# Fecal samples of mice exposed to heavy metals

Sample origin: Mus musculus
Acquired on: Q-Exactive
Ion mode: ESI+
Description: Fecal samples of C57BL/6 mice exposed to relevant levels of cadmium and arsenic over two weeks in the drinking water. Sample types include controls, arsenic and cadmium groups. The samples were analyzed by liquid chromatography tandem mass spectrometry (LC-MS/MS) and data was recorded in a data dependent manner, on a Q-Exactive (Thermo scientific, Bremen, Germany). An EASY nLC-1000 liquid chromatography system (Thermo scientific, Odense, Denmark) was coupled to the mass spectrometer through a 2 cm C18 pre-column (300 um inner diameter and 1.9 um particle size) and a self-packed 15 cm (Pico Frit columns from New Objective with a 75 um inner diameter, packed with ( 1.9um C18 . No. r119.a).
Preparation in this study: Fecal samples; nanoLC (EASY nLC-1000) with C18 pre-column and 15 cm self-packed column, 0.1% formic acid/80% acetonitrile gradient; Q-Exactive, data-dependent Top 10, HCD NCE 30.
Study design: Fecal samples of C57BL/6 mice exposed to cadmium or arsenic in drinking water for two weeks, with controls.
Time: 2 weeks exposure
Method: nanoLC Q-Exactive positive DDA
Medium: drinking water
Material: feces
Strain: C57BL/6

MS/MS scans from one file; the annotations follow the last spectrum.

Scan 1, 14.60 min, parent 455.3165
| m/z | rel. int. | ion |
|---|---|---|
| 159.117 | 999 | C12H15+ |
| 95.086 | 881 | C7H11+ |
| 187.149 | 611 | C14H19+ |
| 175.149 | 594 | C13H19+ |
| 163.148 | 590 | C12H19+ |
| 121.102 | 564 | C9H13+ |
| 173.133 | 495 | C13H17+ |
| 107.086 | 493 | C8H11+ |
| 185.133 | 469 | C14H17+ |
| 437.307 | 437 | C29H41O3+ loss of H2O |
| 161.133 | 422 | C12H17+ |
| 133.102 | 403 | C10H13+ |
| 81.071 | 388 | C6H9+ |
| 147.117 | 382 | C11H15+ |
| 135.117 | 381 | C10H15+ |
| 109.102 | 365 | C8H13+ |
| 119.086 | 351 | C9H11+ |
| 145.102 | 348 | C11H13+ |
| 149.133 | 345 | C11H17+ |
| 189.164 | 320 | C14H21+ |
| 199.149 | 309 | C15H19+ |
| 201.164 | 308 | C15H21+ |
| 149.096 | 297 |  |
| 157.102 | 291 | C12H13+ |
| 203.144 | 289 | C14H19O+ |
| 171.117 | 278 | C13H15+ |
| 271.170 | 261 |  |
| 93.070 | 236 | C7H9+ |
Scan 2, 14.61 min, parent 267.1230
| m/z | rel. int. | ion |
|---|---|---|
| 207.102 | 999 | C12H15O3+ loss of C2H4O2 |
| 195.102 | 351 | C11H15O3+ loss of C3H4O2 |
| 121.065 | 244 | C8H9O+ loss of C6H10O4 |
| 249.149 | 244 |  |
| 69.034 | 121 | C4H5O+ loss of C10H14O4 |
| 193.087 | 85 | C11H13O3+ loss of C3H6O2 |
| 221.118 | 73 | C13H17O3+ loss of CH2O2 |
| 93.071 | 63 | C7H9+ loss of C7H10O5 |
| 57.071 | 51 | C4H9+ |
| 95.086 | 45 | C7H11+ loss of C7H8O5 |
| 109.102 | 42 | C8H13+ loss of C6H6O5 |
| 83.050 | 38 |  |
| 81.071 | 38 |  |
| 135.117 | 35 |  |
| 111.045 | 33 |  |
| 85.029 | 30 |  |
| 121.101 | 29 |  |
| 129.055 | 28 |  |
| 98.985 | 27 |  |
| 139.039 | 26 |  |
| 147.065 | 26 |  |
| 177.091 | 26 |  |
| 105.070 | 25 |  |
| 149.133 | 25 |  |
| 73.066 | 25 |  |
| 107.086 | 24 |  |
| 91.039 | 24 |  |
| 57.035 | 22 |  |
Scan 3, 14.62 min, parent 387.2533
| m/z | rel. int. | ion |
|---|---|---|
| 105.070 | 999 | C8H9+ |
| 369.242 | 609 |  |
| 311.201 | 249 | C21H27O2+ loss of C3H8O2 |
| 121.065 | 166 | C8H9O+ |
| 155.086 | 92 | C12H11+ |
| 351.232 | 82 | C24H31O2+ loss of 2 H2O |
| 173.096 | 76 | C12H13O+ |
| 387.253 | 56 | precursor |
| 333.222 | 49 | C24H29O+ loss of 3 H2O |
| 69.034 | 48 | C4H5O+ |
| 293.190 | 39 |  |
| 183.117 | 35 |  |
| 93.070 | 34 |  |
| 197.133 | 29 |  |
| 275.180 | 27 |  |
| 209.133 | 27 |  |
| 83.050 | 26 |  |
| 325.217 | 26 |  |
| 157.101 | 22 |  |
| 97.065 | 22 |  |
| 227.143 | 22 |  |
| 129.055 | 21 |  |
| 233.154 | 21 |  |
| 370.246 | 21 |  |
Scan 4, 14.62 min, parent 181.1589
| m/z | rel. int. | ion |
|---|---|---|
| 121.102 | 999 | C9H13+ loss of C3H8O |
| 123.081 | 470 | C8H11O+ loss of C4H10 |
| 181.159 | 282 | precursor |
| 135.117 | 195 | C10H15+ loss of C2H6O |
| 93.071 | 195 | C7H9+ loss of C5H12O |
| 163.148 | 190 | C12H19+ loss of H2O |
| 107.086 | 182 | C8H11+ loss of C4H10O |
| 163.112 | 172 |  |
| 81.071 | 144 | C6H9+ loss of C6H12O |
| 95.086 | 87 | C7H11+ loss of C5H10O |
| 83.086 | 75 | C6H11+ loss of C6H10O |
| 79.055 | 73 | C6H7+ loss of C6H14O |
| 97.102 | 68 | C7H13+ loss of C5H8O |
| 119.086 | 66 | C9H11+ loss of C3H10O |
| 135.081 | 62 |  |
| 99.045 | 61 |  |
| 123.117 | 57 | C9H15+ loss of C3H6O |
| 163.039 | 56 |  |
| 55.055 | 52 | C4H7+ loss of C8H14O |
| 69.071 | 52 | C5H9+ loss of C7H12O |
| 145.101 | 51 |  |
| 83.050 | 49 | C5H7O+ loss of C7H14 |
| 67.055 | 44 | C5H7+ loss of C7H14O |
| 139.075 | 44 |  |
| 111.081 | 42 | C7H11O+ loss of C5H10 |
| 163.076 | 39 |  |
| 97.065 | 37 |  |
| 109.102 | 34 |  |
Scan 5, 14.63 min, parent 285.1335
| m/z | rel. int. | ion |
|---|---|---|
| 69.034 | 999 | C4H5O+ |
| 129.055 | 674 | C6H9O3+ loss of C8H12O3 |
| 121.065 | 657 | C8H9O+ loss of C6H12O5 |
| 95.086 | 517 | C7H11+ loss of C7H10O6 |
| 111.045 | 433 | C6H7O2+ loss of C8H14O4 |
| 83.050 | 422 | C5H7O+ |
| 109.102 | 406 | C8H13+ loss of C6H8O6 |
| 135.117 | 399 | C10H15+ loss of C4H6O6 |
| 81.071 | 398 | C6H9+ |
| 121.102 | 353 | C9H13+ loss of C5H8O6 |
| 85.029 | 330 | C4H5O2+ |
| 93.070 | 303 | C7H9+ loss of C7H12O6 |
| 147.066 | 280 | C6H11O4+ loss of C8H10O2 |
| 267.233 | 256 |  |
| 123.117 | 225 | C9H15+ loss of C5H6O6 |
| 71.086 | 220 | C5H11+ |
| 249.222 | 220 |  |
| 99.045 | 219 | C5H7O2+ loss of C9H14O4 |
| 149.133 | 219 | C11H17+ loss of C3H4O6 |
| 107.086 | 213 | C8H11+ loss of C6H10O6 |
| 123.081 | 191 | C8H11O+ loss of C6H10O5 |
| 83.086 | 188 | C6H11+ |
| 67.055 | 188 | C5H7+ |
| 249.185 | 182 |  |
| 101.060 | 182 | C5H9O2+ loss of C9H12O4 |
| 85.066 | 178 | C5H9O+ |
| 103.039 | 178 | C4H7O3+ loss of C10H14O3 |
| 97.065 | 172 | C6H9O+ loss of C8H12O5 |
Scan 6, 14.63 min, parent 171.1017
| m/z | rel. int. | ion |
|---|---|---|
| 111.081 | 999 | C7H11O+ loss of C2H4O2 |
| 69.071 | 807 | C5H9+ loss of C4H6O3 |
| 125.097 | 727 | C8H13O+ loss of CH2O2 |
| 83.086 | 582 | C6H11+ loss of C3H4O3 |
| 107.086 | 492 | C8H11+ loss of CH2O2 + H2O |
| 153.091 | 440 | C9H13O2+ loss of H2O |
| 93.070 | 408 | C7H9+ loss of C2H6O3 |
| 135.117 | 386 |  |
| 55.055 | 282 | C4H7+ loss of C5H8O3 |
| 97.065 | 274 | C6H9O+ loss of C3H6O2 |
| 97.102 | 251 | C7H13+ loss of C2H2O3 |
| 153.128 | 235 |  |
| 111.045 | 224 | C6H7O2+ loss of C3H8O |
| 171.101 | 214 | precursor |
| 95.086 | 208 | C7H11+ loss of C2H4O3 |
| 109.102 | 180 | C8H13+ loss of CH2O3 |
| 81.070 | 144 | C6H9+ loss of C3H6O3 |
| 83.050 | 135 | C5H7O+ loss of C4H8O2 |
| 71.050 | 126 | C4H7O+ loss of C5H8O2 |
| 57.071 | 121 |  |
| 89.072 | 120 |  |
| 125.133 | 120 |  |
| 125.060 | 119 | C7H9O2+ loss of C2H6O |
| 67.055 | 112 | C5H7+ loss of C4H8O3 |
| 79.055 | 108 | C6H7+ loss of C3H8O3 |
| 111.117 | 108 |  |
| 135.081 | 104 | C9H11O+ loss of 2 H2O |
| 95.050 | 102 | C6H7O+ loss of C3H8O2 |
Scan 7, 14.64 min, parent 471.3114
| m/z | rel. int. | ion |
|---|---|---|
| 149.096 | 999 | C10H13O+ |
| 425.306 | 311 | C28H41O3+ loss of CH2O2 |
| 453.300 | 258 |  |
| 325.253 | 237 | C23H33O+ loss of C6H10O4 |
| 233.154 | 196 | C15H21O2+ |
| 185.133 | 194 | C14H17+ |
| 407.296 | 157 | C28H39O2+ loss of CH2O2 + H2O |
| 187.148 | 141 | C14H19+ |
| 161.133 | 130 | C12H17+ |
| 199.149 | 130 | C15H19+ |
| 83.050 | 128 | C5H7O+ |
| 173.133 | 124 | C13H17+ |
| 341.248 | 119 | C23H33O2+ loss of C6H10O3 |
| 159.117 | 117 | C12H15+ |
| 95.086 | 112 | C7H11+ |
| 177.128 | 103 | C12H17O+ |
| 231.138 | 101 | C15H19O2+ |
| 221.154 | 94 | C14H21O2+ |
| 205.159 | 92 | C14H21O+ |
| 423.290 | 92 | C28H39O3+ loss of CH4O2 |
| 355.263 | 91 | C24H35O2+ loss of C5H8O3 |
| 203.144 | 88 | C14H19O+ |
| 207.138 | 87 | C13H19O2+ |
| 135.117 | 86 | C10H15+ |
| 435.290 | 85 | C29H39O3+ loss of 2 H2O |
| 147.117 | 83 | C11H15+ |
| 109.102 | 83 | C8H13+ |
| 217.159 | 82 | C15H21O+ |
Scan 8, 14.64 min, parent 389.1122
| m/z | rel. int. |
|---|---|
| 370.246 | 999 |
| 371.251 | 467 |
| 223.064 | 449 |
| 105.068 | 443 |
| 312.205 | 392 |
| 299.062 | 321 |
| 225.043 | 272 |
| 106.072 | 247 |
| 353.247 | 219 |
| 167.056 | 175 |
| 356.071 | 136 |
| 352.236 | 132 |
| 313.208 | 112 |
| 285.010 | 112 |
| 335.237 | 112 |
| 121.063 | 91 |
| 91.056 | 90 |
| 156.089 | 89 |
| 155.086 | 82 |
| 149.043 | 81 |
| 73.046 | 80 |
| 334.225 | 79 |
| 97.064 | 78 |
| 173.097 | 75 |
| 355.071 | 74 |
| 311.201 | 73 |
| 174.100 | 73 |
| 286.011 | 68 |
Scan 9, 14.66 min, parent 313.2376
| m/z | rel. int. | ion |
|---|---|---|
| 277.217 | 999 | C18H29O2+ loss of 2 H2O |
| 121.102 | 972 | C9H13+ loss of C9H20O4 |
| 95.086 | 891 | C7H11+ |
| 137.096 | 875 | C9H13O+ loss of C9H20O3 |
| 81.071 | 840 | C6H9+ |
| 109.102 | 734 | C8H13+ |
| 93.071 | 685 | C7H9+ |
| 97.102 | 562 | C7H13+ |
| 107.086 | 543 | C8H11+ |
| 295.228 | 541 | C18H31O3+ loss of H2O |
| 139.112 | 526 | C9H15O+ loss of C9H18O3 |
| 125.097 | 524 | C8H13O+ loss of C10H20O3 |
| 67.055 | 512 | C5H7+ |
| 135.117 | 495 | C10H15+ loss of C8H18O4 |
| 119.086 | 470 | C9H11+ loss of C9H22O4 |
| 69.071 | 450 | C5H9+ |
| 133.102 | 421 | C10H13+ loss of C8H20O4 |
| 123.081 | 380 | C8H11O+ loss of C10H22O3 |
| 249.222 | 366 |  |
| 97.065 | 347 | C6H9O+ |
| 83.086 | 344 | C6H11+ |
| 149.133 | 318 | C11H17+ loss of C7H16O4 |
| 147.117 | 311 | C11H15+ loss of C7H18O4 |
| 99.081 | 307 | C6H11O+ |
| 79.055 | 264 | C6H7+ |
| 181.123 | 252 |  |
| 161.133 | 241 | C12H17+ loss of C6H16O4 |
| 259.206 | 223 | C18H27O+ loss of 3 H2O |
Scan 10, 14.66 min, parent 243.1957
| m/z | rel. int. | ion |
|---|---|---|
| 189.164 | 999 | C14H21+ loss of 3 H2O |
| 95.086 | 707 | C7H11+ loss of C7H16O3 |
| 109.102 | 703 | C8H13+ loss of C6H14O3 |
| 133.101 | 594 | C10H13+ loss of C4H14O3 |
| 97.102 | 571 | C7H13+ loss of C7H14O3 |
| 123.117 | 563 | C9H15+ loss of C5H12O3 |
| 81.071 | 547 | C6H9+ loss of C8H18O3 |
| 107.086 | 546 | C8H11+ loss of C6H16O3 |
| 83.086 | 471 | C6H11+ loss of C8H16O3 |
| 69.071 | 422 | C5H9+ loss of C9H18O3 |
| 121.102 | 414 | C9H13+ loss of C5H14O3 |
| 119.086 | 357 | C9H11+ loss of C5H16O3 |
| 67.055 | 340 | C5H7+ loss of C9H20O3 |
| 147.117 | 334 | C11H15+ loss of C3H12O3 |
| 207.175 | 304 | C14H23O+ loss of 2 H2O |
| 93.071 | 274 | C7H9+ loss of C7H18O3 |
| 151.112 | 260 |  |
| 55.055 | 231 | C4H7+ loss of C10H20O3 |
| 85.066 | 214 | C5H9O+ loss of C9H18O2 |
| 71.050 | 213 | C4H7O+ loss of C10H20O2 |
| 97.065 | 203 | C6H9O+ loss of C8H18O2 |
| 111.081 | 198 | C7H11O+ loss of C7H16O2 |
| 179.107 | 197 |  |
| 137.097 | 181 |  |
| 127.112 | 177 | C8H15O+ loss of C6H12O2 |
| 125.096 | 171 | C8H13O+ loss of C6H14O2 |
| 161.133 | 153 | C12H17+ loss of C2H10O3 |
| 91.055 | 140 | C7H7+ loss of C7H20O3 |
Scan 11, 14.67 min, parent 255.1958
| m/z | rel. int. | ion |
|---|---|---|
| 95.086 | 999 | C7H11+ loss of C8H16O3 |
| 109.102 | 807 | C8H13+ loss of C7H14O3 |
| 195.139 | 599 | C12H19O2+ loss of C3H8O |
| 121.102 | 519 | C9H13+ loss of C6H14O3 |
| 81.071 | 515 | C6H9+ loss of C9H18O3 |
| 123.081 | 331 | C8H11O+ loss of C7H16O2 |
| 107.086 | 326 | C8H11+ loss of C7H16O3 |
| 135.117 | 302 | C10H15+ loss of C5H12O3 |
| 237.185 | 289 | C15H25O2+ loss of H2O |
| 57.071 | 284 | C4H9+ loss of C11H18O3 |
| 137.096 | 267 | C9H13O+ loss of C6H14O2 |
| 97.065 | 264 | C6H9O+ loss of C9H18O2 |
| 179.107 | 260 |  |
| 123.117 | 260 | C9H15+ loss of C6H12O3 |
| 149.133 | 258 | C11H17+ loss of C4H10O3 |
| 83.086 | 245 | C6H11+ loss of C9H16O3 |
| 93.071 | 221 | C7H9+ loss of C8H18O3 |
| 69.071 | 219 | C5H9+ loss of C10H18O3 |
| 67.055 | 210 | C5H7+ loss of C10H20O3 |
| 177.164 | 197 | C13H21+ loss of C2H6O3 |
| 139.076 | 179 | C8H11O2+ loss of C7H16O |
| 191.143 | 172 | C13H19O+ loss of C2H8O2 |
| 97.102 | 163 | C7H13+ loss of C8H14O3 |
| 99.081 | 157 | C6H11O+ loss of C9H16O2 |
| 192.147 | 148 |  |
| 177.128 | 147 | C12H17O+ loss of C3H10O2 |
| 159.117 | 146 | C12H15+ loss of C3H12O3 |
| 71.086 | 143 | C5H11+ loss of C10H16O3 |
Scan 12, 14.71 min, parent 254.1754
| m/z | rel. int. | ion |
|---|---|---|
| 191.144 | 999 | C13H19O+ loss of CH5NO2 |
| 237.149 | 678 | C14H21O3+ loss of NH3 |
| 219.138 | 488 | C14H19O2+ loss of H2O + NH3 |
| 194.126 | 196 |  |
| 193.159 | 179 | C13H21O+ loss of CH3NO2 |
| 95.086 | 120 | C7H11+ loss of C7H13NO3 |
| 109.102 | 85 | C8H13+ loss of C6H11NO3 |
| 81.071 | 81 | C6H9+ loss of C8H15NO3 |
| 109.065 | 74 | C7H9O+ loss of C7H15NO2 |
| 195.139 | 73 | C12H19O2+ loss of C2H5NO |
| 201.128 | 68 | C14H17O+ loss of 2 H2O + NH3 |
| 193.123 | 63 | C12H17O2+ loss of C2H7NO |
| 121.102 | 57 | C9H13+ loss of C5H11NO3 |
| 57.071 | 56 | C4H9+ loss of C10H15NO3 |
| 137.097 | 54 | C9H13O+ loss of C5H11NO2 |
| 107.086 | 54 | C8H11+ loss of C6H13NO3 |
| 123.081 | 50 | C8H11O+ loss of C6H13NO2 |
| 163.076 | 44 |  |
| 93.071 | 41 | C7H9+ loss of C7H15NO3 |
| 67.055 | 40 | C5H7+ loss of C9H17NO3 |
| 106.066 | 38 |  |
| 111.081 | 36 |  |
| 69.071 | 35 |  |
| 119.086 | 35 |  |
| 83.050 | 33 |  |
| 83.087 | 33 |  |
| 123.118 | 33 |  |
| 149.133 | 31 |  |
Scan 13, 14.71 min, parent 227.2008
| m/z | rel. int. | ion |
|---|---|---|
| 121.102 | 999 | C9H13+ loss of C5H14O2 |
| 57.071 | 611 | C4H9+ loss of C10H18O2 |
| 69.071 | 593 | C5H9+ loss of C9H18O2 |
| 109.102 | 579 | C8H13+ loss of C6H14O2 |
| 95.086 | 579 | C7H11+ loss of C7H16O2 |
| 81.071 | 481 | C6H9+ loss of C8H18O2 |
| 135.117 | 458 |  |
| 107.086 | 456 | C8H11+ loss of C6H16O2 |
| 93.071 | 425 | C7H9+ loss of C7H18O2 |
| 83.086 | 421 | C6H11+ loss of C8H16O2 |
| 97.102 | 383 | C7H13+ loss of C7H14O2 |
| 111.117 | 366 | C8H15+ loss of C6H12O2 |
| 123.081 | 362 | C8H11O+ loss of C6H16O |
| 191.107 | 326 |  |
| 209.154 | 324 |  |
| 149.133 | 318 | C11H17+ loss of C3H10O2 |
| 85.065 | 317 | C5H9O+ loss of C9H18O |
| 151.112 | 300 |  |
| 71.086 | 298 | C5H11+ loss of C9H16O2 |
| 123.117 | 289 | C9H15+ loss of C5H12O2 |
| 149.096 | 275 |  |
| 191.180 | 274 | C14H23+ loss of 2 H2O |
| 209.190 | 272 |  |
| 67.055 | 250 | C5H7+ loss of C9H20O2 |
| 163.112 | 238 |  |
| 111.081 | 233 | C7H11O+ loss of C7H16O |
| 109.065 | 231 | C7H9O+ loss of C7H18O |
| 125.097 | 220 | C8H13O+ loss of C6H14O |
Scan 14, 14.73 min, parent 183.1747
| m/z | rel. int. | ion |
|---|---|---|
| 123.117 | 999 | C9H15+ loss of C3H8O |
| 69.071 | 819 | C5H9+ loss of C7H14O |
| 95.086 | 556 | C7H11+ loss of C5H12O |
| 109.102 | 481 | C8H13+ loss of C4H10O |
| 81.071 | 289 | C6H9+ loss of C6H14O |
| 165.164 | 278 | C12H21+ loss of H2O |
| 85.065 | 227 | C5H9O+ loss of C7H14 |
| 183.175 | 225 | precursor |
| 83.086 | 222 | C6H11+ loss of C6H12O |
| 57.034 | 219 | C3H5O+ loss of C9H18 |
| 123.081 | 219 |  |
| 165.128 | 188 |  |
| 121.102 | 144 | C9H13+ loss of C3H10O |
| 105.034 | 128 |  |
| 67.055 | 122 | C5H7+ loss of C7H16O |
| 165.092 | 122 |  |
| 147.117 | 113 |  |
| 107.086 | 110 |  |
| 125.096 | 108 | C8H13O+ loss of C4H10 |
| 57.071 | 106 | C4H9+ loss of C8H14O |
| 137.133 | 106 | C10H17+ loss of C2H6O |
| 109.065 | 101 |  |
| 137.096 | 94 |  |
| 71.050 | 85 | C4H7O+ loss of C8H16 |
| 127.076 | 82 |  |
| 119.086 | 66 |  |
| 137.060 | 62 |  |
| 113.060 | 61 |  |
Scan 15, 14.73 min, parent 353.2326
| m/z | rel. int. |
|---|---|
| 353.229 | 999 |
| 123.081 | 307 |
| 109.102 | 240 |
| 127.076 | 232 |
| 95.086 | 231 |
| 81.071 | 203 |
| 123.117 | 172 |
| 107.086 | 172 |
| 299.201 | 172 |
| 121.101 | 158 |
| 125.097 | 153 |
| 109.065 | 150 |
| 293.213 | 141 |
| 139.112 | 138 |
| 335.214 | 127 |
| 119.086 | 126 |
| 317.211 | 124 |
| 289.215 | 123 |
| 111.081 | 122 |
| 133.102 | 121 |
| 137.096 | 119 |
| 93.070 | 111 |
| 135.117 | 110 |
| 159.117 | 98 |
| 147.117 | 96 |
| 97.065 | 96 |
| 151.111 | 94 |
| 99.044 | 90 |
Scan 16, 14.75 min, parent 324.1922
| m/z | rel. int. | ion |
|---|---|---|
| 278.187 | 999 | C15H24N3O2+ loss of CH2O2 |
| 324.193 | 944 | precursor |
| 193.098 | 511 | C10H13N2O2+ loss of C6H13NO2 |
| 165.103 | 71 | C9H13N2O+ loss of C7H13NO3 |
| 306.181 | 71 |  |
| 279.190 | 37 |  |
| 211.108 | 34 |  |
| 95.086 | 30 |  |
| 111.081 | 27 |  |
| 167.118 | 27 |  |
| 123.081 | 26 |  |
| 121.102 | 25 |  |
| 174.056 | 25 |  |
| 109.101 | 21 |  |
| 169.087 | 21 |  |
| 109.065 | 21 |  |
Scan 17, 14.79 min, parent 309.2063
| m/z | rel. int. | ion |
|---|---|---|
| 123.081 | 999 | C8H11O+ loss of C10H18O3 |
| 291.197 | 559 | C18H27O3+ loss of H2O |
| 273.185 | 379 | C18H25O2+ loss of 2 H2O |
| 95.086 | 374 | C7H11+ |
| 309.206 | 358 | precursor |
| 109.102 | 319 | C8H13+ |
| 109.065 | 307 | C7H9O+ |
| 81.071 | 303 | C6H9+ |
| 121.102 | 259 | C9H13+ loss of C9H16O4 |
| 107.086 | 255 | C8H11+ |
| 193.122 | 227 |  |
| 133.101 | 199 | C10H13+ loss of C8H16O4 |
| 93.071 | 174 | C7H9+ |
| 97.065 | 169 | C6H9O+ |
| 135.081 | 167 | C9H11O+ loss of C9H18O3 |
| 135.117 | 166 | C10H15+ loss of C8H14O4 |
| 111.081 | 163 | C7H11O+ loss of C11H18O3 |
| 245.190 | 160 | C17H25O+ loss of CH2O2 + H2O |
| 125.097 | 159 | C8H13O+ loss of C10H16O3 |
| 119.086 | 151 | C9H11+ loss of C9H18O4 |
| 105.070 | 144 | C8H9+ |
| 99.081 | 143 | C6H11O+ |
| 165.091 | 141 | C10H13O2+ loss of C8H16O2 |
| 151.112 | 138 | C10H15O+ loss of C8H14O3 |
| 83.086 | 138 | C6H11+ |
| 163.112 | 136 | C11H15O+ loss of C7H14O3 |
| 147.117 | 135 | C11H15+ loss of C7H14O4 |
| 137.097 | 132 | C9H13O+ loss of C9H16O3 |
Scan 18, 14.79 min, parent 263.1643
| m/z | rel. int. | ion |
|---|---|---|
| 137.060 | 999 | C8H9O2+ loss of C8H14O |
| 263.164 | 620 | precursor |
| 245.154 | 574 | C16H21O2+ loss of H2O |
| 147.081 | 159 | C10H11O+ loss of C6H12O2 |
| 81.071 | 157 | C6H9+ loss of C10H14O3 |
| 191.107 | 131 | C12H15O2+ loss of C4H8O |
| 93.071 | 129 | C7H9+ loss of C9H14O3 |
| 131.086 | 126 | C10H11+ loss of C6H12O3 |
| 95.086 | 123 | C7H11+ loss of C9H12O3 |
| 107.086 | 118 | C8H11+ loss of C8H12O3 |
| 217.160 | 113 | C15H21O+ loss of CH2O2 |
| 227.144 | 109 | C16H19O+ loss of 2 H2O |
| 121.102 | 108 | C9H13+ loss of C7H10O3 |
| 119.086 | 108 | C9H11+ loss of C7H12O3 |
| 199.149 | 107 | C15H19+ loss of CH2O2 + H2O |
| 123.081 | 97 | C8H11O+ loss of C8H12O2 |
| 109.102 | 97 | C8H13+ loss of C8H10O3 |
| 79.055 | 95 | C6H7+ loss of C10H16O3 |
| 175.076 | 94 | C11H11O2+ loss of C5H12O |
| 203.143 | 91 | C14H19O+ loss of C2H4O2 |
| 185.133 | 82 | C14H17+ loss of C2H6O3 |
| 105.071 | 80 | C8H9+ loss of C8H14O3 |
| 135.081 | 76 | C9H11O+ loss of C7H12O2 |
| 135.117 | 76 | C10H15+ loss of C6H8O3 |
| 209.133 | 74 | C16H17+ loss of 3 H2O |
| 161.096 | 71 | C11H13O+ loss of C5H10O2 |
| 133.102 | 68 | C10H13+ loss of C6H10O3 |
| 143.086 | 66 | C11H11+ loss of C5H12O3 |
Scan 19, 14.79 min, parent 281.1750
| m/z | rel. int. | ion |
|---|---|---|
| 245.154 | 999 | C16H21O2+ loss of 2 H2O |
| 109.102 | 547 | C8H13+ loss of C8H12O4 |
| 95.086 | 544 | C7H11+ loss of C9H14O4 |
| 263.165 | 461 | C16H23O3+ loss of H2O |
| 81.071 | 372 | C6H9+ |
| 107.086 | 350 | C8H11+ loss of C8H14O4 |
| 121.102 | 348 | C9H13+ loss of C7H12O4 |
| 93.071 | 293 | C7H9+ loss of C9H16O4 |
| 227.144 | 273 | C16H19O+ loss of 3 H2O |
| 147.081 | 246 | C10H11O+ loss of C6H14O3 |
| 119.086 | 237 | C9H11+ loss of C7H14O4 |
| 83.086 | 232 | C6H11+ loss of C10H14O4 |
| 99.045 | 230 | C5H7O2+ loss of C11H18O2 |
| 281.178 | 215 | precursor |
| 123.081 | 212 | C8H11O+ loss of C8H14O3 |
| 235.170 | 209 | C15H23O2+ loss of CH2O2 |
| 147.117 | 187 | C11H15+ loss of C5H10O4 |
| 217.159 | 186 | C15H21O+ loss of CH2O2 + H2O |
| 131.086 | 175 | C10H11+ loss of C6H14O4 |
| 133.102 | 173 | C10H13+ loss of C6H12O4 |
| 69.071 | 170 | C5H9+ |
| 123.117 | 169 | C9H15+ loss of C7H10O4 |
| 135.117 | 169 | C10H15+ loss of C6H10O4 |
| 199.149 | 168 | C15H19+ loss of CH6O4 |
| 185.133 | 161 | C14H17+ loss of C2H8O4 |
| 105.071 | 158 | C8H9+ loss of C8H16O4 |
| 263.201 | 158 |  |
| 67.055 | 153 | C5H7+ |
Scan 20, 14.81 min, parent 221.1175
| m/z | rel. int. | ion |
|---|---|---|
| 161.096 | 999 | C11H13O+ loss of C2H4O2 |
| 121.102 | 660 | C9H13+ loss of C4H4O3 |
| 95.086 | 161 | C7H11+ loss of C6H6O3 |
| 81.071 | 158 | C6H9+ loss of C7H8O3 |
| 107.086 | 148 | C8H11+ loss of C5H6O3 |
| 109.102 | 122 | C8H13+ loss of C5H4O3 |
| 93.071 | 120 | C7H9+ loss of C6H8O3 |
| 135.117 | 114 | C10H15+ loss of C3H2O3 |
| 203.180 | 109 |  |
| 67.055 | 93 | C5H7+ loss of C8H10O3 |
| 79.055 | 77 | C6H7+ loss of C7H10O3 |
| 147.117 | 71 | C11H15+ loss of C2H2O3 |
| 83.086 | 70 | C6H11+ loss of C7H6O3 |
| 161.133 | 67 |  |
| 133.102 | 65 | C10H13+ loss of C3H4O3 |
| 175.112 | 60 | C12H15O+ loss of CH2O2 |
| 175.149 | 57 |  |
| 193.159 | 52 |  |
| 165.092 | 45 | C10H13O2+ loss of C3H4O |
| 111.081 | 45 | C7H11O+ loss of C6H6O2 |
| 57.071 | 44 | C4H9+ loss of C9H8O3 |
| 105.070 | 42 | C8H9+ loss of C5H8O3 |
| 119.086 | 40 | C9H11+ loss of C4H6O3 |
| 203.144 | 37 |  |
| 203.107 | 36 |  |
| 69.071 | 33 |  |
| 123.117 | 31 |  |
| 137.097 | 29 |  |

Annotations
1 (455.3165): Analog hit: Asiatic Acid | CC1CCC2(C(=O)O)CCC3(C)C(=CCC4C5(C)CC(O)C(O)C(C)(CO)C5CCC43C)C2C1C | [M+H-H2O]+ | delta -16.0313 | -CH4. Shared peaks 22, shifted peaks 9. That gives C29H43O4+. Treat the relationship as a lead only.
2 (267.1230): Composition C14H19O5+; not identified further.
3 (387.2533): Composition C24H35O4+; not identified further. Likely class: Steroids and steroid derivatives.
Chance of each structure: 12alpha-hydroxy-3-oxochola-4,6-dien-24-oate, CC(CCC(=O)O)C1CCC2C3C=CC4=CC(=O)CCC4(C)C3CC(O)C12C as [M+H]+ 0.08; 7alpha,12alpha-dihydroxy-3-oxochol-4-en-24-oate, CC(CCC(=O)O)C1CCC2C3C(O)CC4=CC(=O)CCC4(C)C3CC(O)C12C as [M+H-H2O]+ 0.05; not listed 0.87
4 (181.1589): Composition C12H21O+; not identified further.
5 (285.1335): Composition C14H21O6+; not identified further.
6 (171.1017): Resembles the [M+H]+ spectrum of 6-[(2Z)-pent-2-en-1-yl]oxan-2-one (CCC=CCC1CCCC(=O)O1, m/z 169.1223); the precursor differs by +O -CH2. (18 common, 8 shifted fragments) Likely C9H14O3, observed as [M+H]+. The scaffold is a hypothesis.
7 (471.3114): Composition C29H43O5+; not identified further.
8 (389.1122): Not annotated.
9 (313.2376): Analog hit: FA 18:2;O3 | [M+H-H2O]+ | delta +2.0157 | +H2. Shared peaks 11, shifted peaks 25. That gives C18H33O4+. Probably two more hydrogens (a reduced form); the site is not known. The scaffold is a hypothesis.
10 (243.1957): C14H27O3+; most likely C14H26O3 as [M+H]+. No structure assigned.
11 (255.1958): Composition C15H27O3+; not identified further.
12 (254.1754): C14H24NO3+; most likely C14H20O3 as [M+NH4]+. No structure assigned.
13 (227.2008): C14H27O2+; most likely C14H26O2 as [M+H]+. No structure assigned. Likely class: Fatty Acyls.
14 (183.1747): C12H23O+; most likely C12H22O as [M+H]+. No structure assigned.
15 (353.2326): Unassigned.
16 (324.1922): C16H26N3O4+; most likely C16H25N3O4 as [M+H]+. No structure assigned. Likely class: Carboxylic acids and derivatives.
17 (309.2063): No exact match. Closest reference: FA 18:2;O3 ([M+H-2H2O]+ 293.2111), shifted by +15.9949 (+O). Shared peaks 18, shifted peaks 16. Ion formula C18H29O4+. The link is tentative.
18 (263.1643): Tentative composition C16H23O3+.
19 (281.1750): Composition C16H25O4+; not identified further.
Chance of each structure for C16H24O4 [M+H]+: CC1CCCC=CC2CC(O)CC2C(O)C=CC(=O)O1 0.41; not listed 0.59
20 (221.1175): Composition C13H17O3+; not identified further.
